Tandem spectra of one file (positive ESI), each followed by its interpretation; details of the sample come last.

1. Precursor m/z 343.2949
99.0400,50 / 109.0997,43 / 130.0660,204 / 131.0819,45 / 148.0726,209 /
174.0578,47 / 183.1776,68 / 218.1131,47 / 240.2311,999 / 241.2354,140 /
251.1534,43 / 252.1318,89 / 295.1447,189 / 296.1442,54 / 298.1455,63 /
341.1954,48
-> Composition C19H39N2O3+; not identified further. RT = 4.5 min.
Annotated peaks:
- 240.2311 C15H30NO+
- 131.0819 C5H11N2O2+
- 130.0660 C9H8N+
- 109.0997 C8H13+

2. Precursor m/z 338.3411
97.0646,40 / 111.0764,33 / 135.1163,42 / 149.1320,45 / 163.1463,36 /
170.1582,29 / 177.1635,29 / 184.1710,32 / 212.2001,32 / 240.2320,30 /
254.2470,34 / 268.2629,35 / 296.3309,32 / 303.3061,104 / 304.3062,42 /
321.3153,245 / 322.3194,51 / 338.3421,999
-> [M+H]+ of FA 22:1 amide, C22H43NO. RT = 11.5 min.
Annotated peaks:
- 338.3421 C22H44NO+ precursor
- 321.3153 C22H41O+ (loss of NH3)
- 303.3061 C22H39+ (loss of H2O + NH3)
- 296.3309 C20H42N+ (loss of C2H2O)
- 268.2629 C17H34NO+ (loss of C5H10)
- 254.2470 C16H32NO+ (loss of C6H12)
- 240.2320 C15H30NO+ (loss of C7H14)
- 212.2001 C13H26NO+
- 184.1710 C11H22NO+
- 177.1635 C13H21+
- 163.1463 C12H19+
- 149.1320 C11H17+
- 135.1163 C10H15+
- 97.0646 C6H9O+

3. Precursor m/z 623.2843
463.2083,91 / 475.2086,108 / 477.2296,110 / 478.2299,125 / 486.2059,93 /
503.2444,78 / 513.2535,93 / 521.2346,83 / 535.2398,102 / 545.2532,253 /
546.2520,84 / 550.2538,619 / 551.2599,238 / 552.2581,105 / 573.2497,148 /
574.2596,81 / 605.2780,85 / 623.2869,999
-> C36H39N4O6+; most likely C36H38N4O6 as [M+H]+. No structure assigned. Likely class: Tetrapyrroles and derivatives. RT = 10.7 min.
Annotated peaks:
- 623.2869 C36H39N4O6+ precursor
- 605.2780 C36H37N4O5+ (loss of H2O)
- 573.2497 C35H33N4O4+ (loss of CH6O2)
- 550.2538 C35H36NO5+ (loss of CH3N3O)
- 545.2532 C34H33N4O3+ (loss of C2H6O3)
- 535.2398 C32H31N4O4+ (loss of C4H8O2)
- 477.2296 C30H29N4O2+

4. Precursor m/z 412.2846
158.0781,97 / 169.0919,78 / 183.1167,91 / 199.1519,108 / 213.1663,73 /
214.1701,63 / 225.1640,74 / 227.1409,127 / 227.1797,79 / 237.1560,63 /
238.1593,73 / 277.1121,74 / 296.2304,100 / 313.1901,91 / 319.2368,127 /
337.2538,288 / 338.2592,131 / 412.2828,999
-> Composition C26H38NO3+; not identified further. RT = 4.2 min.
Annotated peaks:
- 412.2828 C26H38NO3+ precursor
- 337.2538 C24H33O+ (loss of C2H5NO2)
- 238.1593 C17H20N+
- 227.1797 C17H23+
- 227.1409 C16H19O+
- 225.1640 C17H21+
- 213.1663 C16H21+
- 183.1167 C14H15+

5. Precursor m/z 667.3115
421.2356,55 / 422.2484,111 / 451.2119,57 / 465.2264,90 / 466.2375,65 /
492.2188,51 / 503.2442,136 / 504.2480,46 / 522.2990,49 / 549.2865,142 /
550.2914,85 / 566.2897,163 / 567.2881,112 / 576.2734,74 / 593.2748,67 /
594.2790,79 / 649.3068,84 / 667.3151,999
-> C38H43N4O7+; most likely C38H42N4O7 as [M+H]+. No structure assigned. Likely class: Tetrapyrroles and derivatives. RT = 11.2 min.
Candidates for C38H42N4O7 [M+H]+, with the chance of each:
- 44% C=Cc1c(C)c2cc3nc(c4c5nc(cc6[nH]c(cc1[nH]2)c(C)c6CC)C(C)=C5C(=O)OC4(O)C(=O)OCC)C(CCC(=O)OCC)C3C
- 6% COC(=O)CCC1=C(C)C2=NC1=CC1=NC(=Cc3[nH]c(c(=C(C)O)c3C)=CC3=NC(=C2)C(CCC(=O)OC)=C3C)C(C)=C1CCC(=O)OC
- 4% CCOC(=O)CC(O)=c1c(C)c2[nH]c1=CC1=NC(=CC3=NC(=CC4=NC(=C2)C(C)=C4CCC(=O)OC)C(CCC(=O)OC)=C3C)C(C)=C1C
- 46% not listed
Annotated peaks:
- 667.3151 C38H43N4O7+ precursor
- 649.3068 C38H41N4O6+ (loss of H2O)
- 594.2790 C37H40NO6+ (loss of CH3N3O)
- 593.2748 C35H37N4O5+ (loss of C3H6O2)

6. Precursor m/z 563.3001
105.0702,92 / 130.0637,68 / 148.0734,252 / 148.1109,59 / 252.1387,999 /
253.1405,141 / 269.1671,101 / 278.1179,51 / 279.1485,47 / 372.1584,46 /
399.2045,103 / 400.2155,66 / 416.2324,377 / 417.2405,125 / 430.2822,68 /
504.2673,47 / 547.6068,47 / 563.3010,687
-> C35H39N4O3+; most likely C35H38N4O3 as [M+H]+. No structure assigned. Likely class: Benzene and substituted derivatives. RT = 4.2 min.
Candidates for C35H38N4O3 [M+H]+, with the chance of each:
- 37% O=C(NCCc1ccccc1)NCCc1ccccc1C(=O)NCCc1ccccc1C(=O)NCCc1ccccc1
- 5% NCCc1ccccc1C(=O)NCCc1ccccc1C(=O)NCCc1ccccc1C(=O)NCCc1ccccc1 (in silico)
- 58% not listed
Annotated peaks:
- 563.3010 C35H39N4O3+ precursor
- 504.2673 C33H34N3O2+ (loss of C2H5NO)
- 417.2405 C28H33O3+
- 416.2324 C26H30N3O2+
- 399.2045 C26H27N2O2+
- 372.1584 C24H22NO3+
- 278.1179 C18H16NO2+
- 269.1671 C17H21N2O+
- 252.1387 C17H18NO+
- 148.1109 C10H14N+
- 148.0734 C4H10N3O3+
- 130.0637 C9H8N+
- 105.0702 C8H9+

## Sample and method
Source: Cyanobacteria
Mass spectrometer: maXis
Preparation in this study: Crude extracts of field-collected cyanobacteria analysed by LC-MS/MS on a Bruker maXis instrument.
Sample metadata: method: maXis LC-MS/MS; material: field-collected marine cyanobacteria crude extract
Title: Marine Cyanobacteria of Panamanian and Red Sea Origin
